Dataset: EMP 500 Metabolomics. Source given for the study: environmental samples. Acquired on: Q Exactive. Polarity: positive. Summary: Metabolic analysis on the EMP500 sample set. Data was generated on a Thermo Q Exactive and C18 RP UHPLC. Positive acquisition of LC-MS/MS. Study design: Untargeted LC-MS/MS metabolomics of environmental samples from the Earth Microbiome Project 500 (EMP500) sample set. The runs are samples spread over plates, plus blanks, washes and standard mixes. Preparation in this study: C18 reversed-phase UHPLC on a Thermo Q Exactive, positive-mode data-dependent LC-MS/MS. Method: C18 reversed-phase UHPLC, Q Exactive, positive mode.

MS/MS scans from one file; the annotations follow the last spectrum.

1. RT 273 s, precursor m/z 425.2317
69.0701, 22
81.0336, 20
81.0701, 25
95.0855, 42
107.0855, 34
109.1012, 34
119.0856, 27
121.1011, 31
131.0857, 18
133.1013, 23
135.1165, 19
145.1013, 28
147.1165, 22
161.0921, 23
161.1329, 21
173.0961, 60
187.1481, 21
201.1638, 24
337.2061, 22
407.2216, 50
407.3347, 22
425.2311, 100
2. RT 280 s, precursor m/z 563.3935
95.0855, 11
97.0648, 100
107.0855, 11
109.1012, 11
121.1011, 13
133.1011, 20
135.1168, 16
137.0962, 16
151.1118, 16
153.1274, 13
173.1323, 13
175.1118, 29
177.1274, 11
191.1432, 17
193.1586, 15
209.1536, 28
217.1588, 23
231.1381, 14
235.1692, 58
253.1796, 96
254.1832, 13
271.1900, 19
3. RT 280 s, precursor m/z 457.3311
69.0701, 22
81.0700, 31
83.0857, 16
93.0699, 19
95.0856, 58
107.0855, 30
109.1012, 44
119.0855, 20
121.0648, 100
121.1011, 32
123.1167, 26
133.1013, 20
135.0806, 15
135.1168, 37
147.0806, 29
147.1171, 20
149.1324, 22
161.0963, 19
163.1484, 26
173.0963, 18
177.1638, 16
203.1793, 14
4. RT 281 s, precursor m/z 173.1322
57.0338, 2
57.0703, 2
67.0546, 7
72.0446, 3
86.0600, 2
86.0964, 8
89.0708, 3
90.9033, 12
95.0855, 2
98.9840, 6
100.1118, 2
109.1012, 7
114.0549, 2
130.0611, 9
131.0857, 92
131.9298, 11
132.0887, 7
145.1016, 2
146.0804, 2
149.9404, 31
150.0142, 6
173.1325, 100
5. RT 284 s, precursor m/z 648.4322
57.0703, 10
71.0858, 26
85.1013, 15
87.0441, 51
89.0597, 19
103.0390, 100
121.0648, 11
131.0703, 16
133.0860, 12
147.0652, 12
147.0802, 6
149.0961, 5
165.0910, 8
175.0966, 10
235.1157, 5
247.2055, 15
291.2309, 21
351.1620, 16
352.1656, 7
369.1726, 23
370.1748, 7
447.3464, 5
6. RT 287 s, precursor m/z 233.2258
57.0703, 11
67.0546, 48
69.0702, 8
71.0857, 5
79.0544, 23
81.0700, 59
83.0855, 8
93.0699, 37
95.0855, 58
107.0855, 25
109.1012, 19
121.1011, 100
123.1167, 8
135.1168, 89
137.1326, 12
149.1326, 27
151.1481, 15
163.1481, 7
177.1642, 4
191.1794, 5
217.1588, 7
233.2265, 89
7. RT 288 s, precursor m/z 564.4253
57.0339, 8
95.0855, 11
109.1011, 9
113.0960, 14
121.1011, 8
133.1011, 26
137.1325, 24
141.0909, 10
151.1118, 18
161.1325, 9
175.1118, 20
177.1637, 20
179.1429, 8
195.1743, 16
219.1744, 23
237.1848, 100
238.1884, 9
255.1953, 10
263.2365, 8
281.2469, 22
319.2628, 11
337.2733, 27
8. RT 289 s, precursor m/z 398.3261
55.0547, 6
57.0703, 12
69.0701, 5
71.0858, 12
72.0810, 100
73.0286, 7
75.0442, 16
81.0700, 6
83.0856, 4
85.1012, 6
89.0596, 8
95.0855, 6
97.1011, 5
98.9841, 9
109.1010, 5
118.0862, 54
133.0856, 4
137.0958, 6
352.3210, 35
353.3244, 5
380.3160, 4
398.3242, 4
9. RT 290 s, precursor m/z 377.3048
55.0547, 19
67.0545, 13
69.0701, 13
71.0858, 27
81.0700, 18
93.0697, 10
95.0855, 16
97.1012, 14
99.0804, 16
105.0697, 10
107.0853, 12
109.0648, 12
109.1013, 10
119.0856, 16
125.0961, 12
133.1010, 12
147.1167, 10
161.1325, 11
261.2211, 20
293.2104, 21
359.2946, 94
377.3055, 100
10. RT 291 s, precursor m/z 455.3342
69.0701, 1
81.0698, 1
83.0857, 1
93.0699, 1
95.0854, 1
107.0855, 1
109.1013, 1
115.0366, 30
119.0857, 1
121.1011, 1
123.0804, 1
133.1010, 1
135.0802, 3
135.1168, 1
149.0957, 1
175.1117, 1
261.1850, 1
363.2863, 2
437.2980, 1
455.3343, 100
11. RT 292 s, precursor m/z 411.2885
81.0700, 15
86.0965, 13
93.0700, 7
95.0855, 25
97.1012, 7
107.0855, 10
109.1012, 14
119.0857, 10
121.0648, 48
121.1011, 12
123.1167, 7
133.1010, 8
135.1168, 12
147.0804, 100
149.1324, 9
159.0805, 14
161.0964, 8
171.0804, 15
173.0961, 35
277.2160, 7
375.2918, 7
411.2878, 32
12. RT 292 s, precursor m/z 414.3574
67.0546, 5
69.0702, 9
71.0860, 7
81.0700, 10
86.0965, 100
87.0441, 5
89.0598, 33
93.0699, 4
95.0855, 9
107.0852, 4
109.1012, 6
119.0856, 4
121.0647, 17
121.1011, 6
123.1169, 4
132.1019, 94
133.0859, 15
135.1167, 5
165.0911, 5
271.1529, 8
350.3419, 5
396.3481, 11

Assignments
1 (425.2317): Ion formula probably C26H33O5+.
Peak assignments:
m/z 425.2311 precursor
m/z 407.2216 C26H31O4+ (loss of H2O)
m/z 201.1638 C15H21+
m/z 187.1481 C14H19+
m/z 173.0961 C12H13O+
m/z 161.1329 C12H17+
m/z 147.1165 C11H15+
m/z 145.1013 C11H13+
m/z 135.1165 C10H15+
m/z 133.1013 C10H13+
m/z 131.0857 C10H11+
m/z 121.1011 C9H13+
m/z 119.0856 C9H11+
m/z 109.1012 C8H13+
m/z 107.0855 C8H11+
m/z 95.0855 C7H11+
m/z 81.0701 C6H9+
m/z 81.0336 C5H5O+
m/z 69.0701 C5H9+
2 (563.3935): The ion is C33H55O7+.
Peak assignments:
m/z 271.1900 C15H27O4+
m/z 253.1796 C15H25O3+
m/z 235.1692 C15H23O2+
m/z 231.1381 C15H19O2+
m/z 217.1588 C15H21O+
m/z 209.1536 C13H21O2+
m/z 193.1586 C13H21O+
m/z 191.1432 C13H19O+
m/z 177.1274 C12H17O+
m/z 175.1118 C12H15O+
m/z 173.1323 C13H17+
m/z 153.1274 C10H17O+
m/z 151.1118 C10H15O+
m/z 137.0962 C9H13O+
m/z 135.1168 C10H15+
m/z 133.1011 C10H13+
m/z 121.1011 C9H13+
m/z 109.1012 C8H13+
m/z 107.0855 C8H11+
m/z 97.0648 C6H9O+
m/z 95.0855 C7H11+
3 (457.3311): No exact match. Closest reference: Ergosterol peroxide, CC(C)C(C)C=CC(C)C1CCC2C1(C)CCC1C23C=CC2(CC(O)CCC12C)OO3 ([M+H]+ 429.3363), shifted by +27.9949 (+CO). Likely C29H44O4, observed as [M+H]+. The formula is firmer than the structure.
Peak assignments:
m/z 177.1638 C13H21+
m/z 173.0963 C12H13O+
m/z 163.1484 C12H19+
m/z 161.0963 C11H13O+
m/z 149.1324 C11H17+
m/z 147.1171 C11H15+
m/z 147.0806 C10H11O+
m/z 135.1168 C10H15+
m/z 135.0806 C9H11O+
m/z 133.1013 C10H13+
m/z 123.1167 C9H15+
m/z 121.1011 C9H13+
m/z 121.0648 C8H9O+
m/z 119.0855 C9H11+
m/z 109.1012 C8H13+
m/z 107.0855 C8H11+
m/z 95.0856 C7H11+
m/z 93.0699 C7H9+
m/z 83.0857 C6H11+
m/z 81.0700 C6H9+
m/z 69.0701 C5H9+
4 (173.1322): The ion is C13H17+.
Peak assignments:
m/z 173.1325 precursor
m/z 131.0857 C10H11+ (loss of C3H6)
m/z 109.1012 C8H13+ (loss of C5H4)
m/z 67.0546 C5H7+ (loss of C8H10)
5 (648.4322): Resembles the [M+NH4]+ spectrum of Nonoxynol-9 (CCCCCCCCCc1ccc(OCCOCCOCCOCCOCCOCCOCCOCCOCCO)cc1, m/z 634.4525); the precursor differs by +O -H2. So [M+NH4]+ of C33H58O11. The formula is firmer than the structure.
Peak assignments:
m/z 291.2309 C19H31O2+
m/z 247.2055 C17H27O+
m/z 175.0966 C8H15O4+
m/z 165.0910 C10H13O2+
m/z 149.0961 C10H13O+
m/z 147.0802 C10H11O+
m/z 147.0652 C6H11O4+
m/z 133.0860 C6H13O3+
m/z 131.0703 C6H11O3+
m/z 121.0648 C8H9O+
m/z 103.0390 C4H7O3+
m/z 89.0597 C4H9O2+
m/z 87.0441 C4H7O2+
m/z 85.1013 C6H13+
m/z 71.0858 C5H11+
m/z 57.0703 C4H9+
6 (233.2258): The ion is C17H29+.
Peak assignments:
m/z 233.2265 precursor
m/z 191.1794 C14H23+ (loss of C3H6)
m/z 177.1642 C13H21+ (loss of C4H8)
m/z 163.1481 C12H19+ (loss of C5H10)
m/z 151.1481 C11H19+ (loss of C6H10)
m/z 149.1326 C11H17+ (loss of C6H12)
m/z 137.1326 C10H17+ (loss of C7H12)
m/z 135.1168 C10H15+ (loss of C7H14)
m/z 123.1167 C9H15+ (loss of C8H14)
m/z 121.1011 C9H13+ (loss of C8H16)
m/z 109.1012 C8H13+ (loss of C9H16)
m/z 107.0855 C8H11+ (loss of C9H18)
m/z 95.0855 C7H11+ (loss of C10H18)
m/z 93.0699 C7H9+ (loss of C10H20)
m/z 83.0855 C6H11+ (loss of C11H18)
m/z 81.0700 C6H9+ (loss of C11H20)
m/z 79.0544 C6H7+ (loss of C11H22)
m/z 71.0857 C5H11+ (loss of C12H18)
m/z 69.0702 C5H9+ (loss of C12H20)
m/z 67.0546 C5H7+ (loss of C12H22)
m/z 57.0703 C4H9+ (loss of C13H20)
7 (564.4253): The ion is C33H58NO6+.
Peak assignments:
m/z 337.2733 C21H37O3+
m/z 319.2628 C21H35O2+
m/z 281.2469 C18H33O2+
m/z 263.2365 C18H31O+
m/z 255.1953 C15H27O3+
m/z 237.1848 C15H25O2+
m/z 219.1744 C15H23O+
m/z 195.1743 C13H23O+
m/z 179.1429 C12H19O+
m/z 177.1637 C13H21+
m/z 175.1118 C12H15O+
m/z 161.1325 C12H17+
m/z 151.1118 C10H15O+
m/z 141.0909 C8H13O2+
m/z 137.1325 C10H17+
m/z 133.1011 C10H13+
m/z 121.1011 C9H13+
m/z 113.0960 C7H13O+
m/z 109.1011 C8H13+
m/z 95.0855 C7H11+
m/z 57.0339 C3H5O+
8 (398.3261): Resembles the [M+H]+ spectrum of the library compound (CCCCCCCCCCCCCC(=O)NC(CCC)C(=O)O, m/z 328.2846); the precursor differs by +C4H6O. So [M+H]+ of C23H43NO4. Treat the relationship as a lead only.
Peak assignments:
m/z 398.3242 precursor
m/z 380.3160 C23H42NO3+ (loss of H2O)
m/z 352.3210 C22H42NO2+ (loss of CH2O2)
m/z 137.0958 C9H13O+
m/z 118.0862 C5H12NO2+
m/z 109.1010 C8H13+
m/z 97.1011 C7H13+
m/z 95.0855 C7H11+
m/z 85.1012 C6H13+
m/z 83.0856 C6H11+
m/z 81.0700 C6H9+
m/z 72.0810 C4H10N+
m/z 71.0858 C5H11+
m/z 69.0701 C5H9+
m/z 57.0703 C4H9+
m/z 55.0547 C4H7+
9 (377.3048): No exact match. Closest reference: FA 20:3 ([M+H-H2O]+ 289.2526), shifted by +88.0524 (+C4H8O2). That gives C24H41O3+. Treat the relationship as a lead only.
Peak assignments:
m/z 377.3055 precursor
m/z 359.2946 C24H39O2+ (loss of H2O)
m/z 161.1325 C12H17+
m/z 147.1167 C11H15+
m/z 133.1010 C10H13+
m/z 119.0856 C9H11+
m/z 109.1013 C8H13+
m/z 107.0853 C8H11+
m/z 105.0697 C8H9+
m/z 99.0804 C6H11O+
m/z 97.1012 C7H13+
m/z 95.0855 C7H11+
m/z 93.0697 C7H9+
m/z 81.0700 C6H9+
m/z 71.0858 C5H11+
m/z 69.0701 C5H9+
m/z 67.0545 C5H7+
m/z 55.0547 C4H7+
10 (455.3342): Likely formula C24H48O6 ([M+Na]+, ion C24H48NaO6+).
Peak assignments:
m/z 455.3343 precursor
m/z 363.2863 C21H40NaO3+ (loss of C3H8O3)
m/z 135.0802 C9H11O+
m/z 115.0366 C3H8NaO3+
m/z 95.0854 C7H11+
11 (411.2885): The ion is best explained as C27H39O3+.
Peak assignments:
m/z 411.2878 precursor
m/z 277.2160 C18H29O2+ (loss of C9H10O)
m/z 173.0961 C12H13O+
m/z 171.0804 C12H11O+
m/z 161.0964 C11H13O+
m/z 159.0805 C11H11O+
m/z 149.1324 C11H17+
m/z 147.0804 C10H11O+
m/z 135.1168 C10H15+
m/z 133.1010 C10H13+
m/z 123.1167 C9H15+
m/z 121.1011 C9H13+
m/z 121.0648 C8H9O+
m/z 119.0857 C9H11+
m/z 109.1012 C8H13+
m/z 107.0855 C8H11+
m/z 97.1012 C7H13+
m/z 95.0855 C7H11+
m/z 93.0700 C7H9+
m/z 81.0700 C6H9+
12 (414.3574): The ion is C24H48NO4+. Likely class: Carboxylic acids and derivatives.
Peak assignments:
m/z 396.3481 C24H46NO3+ (loss of H2O)
m/z 350.3419 C23H44NO+ (loss of CH2O2 + H2O)
m/z 165.0911 C10H13O2+
m/z 135.1167 C10H15+
m/z 132.1019 C6H14NO2+
m/z 123.1169 C9H15+
m/z 121.1011 C9H13+
m/z 121.0647 C8H9O+
m/z 119.0856 C9H11+
m/z 109.1012 C8H13+
m/z 107.0852 C8H11+
m/z 95.0855 C7H11+
m/z 93.0699 C7H9+
m/z 87.0441 C4H7O2+
m/z 86.0965 C5H12N+
m/z 81.0700 C6H9+
m/z 71.0860 C5H11+
m/z 69.0702 C5H9+
m/z 67.0546 C5H7+
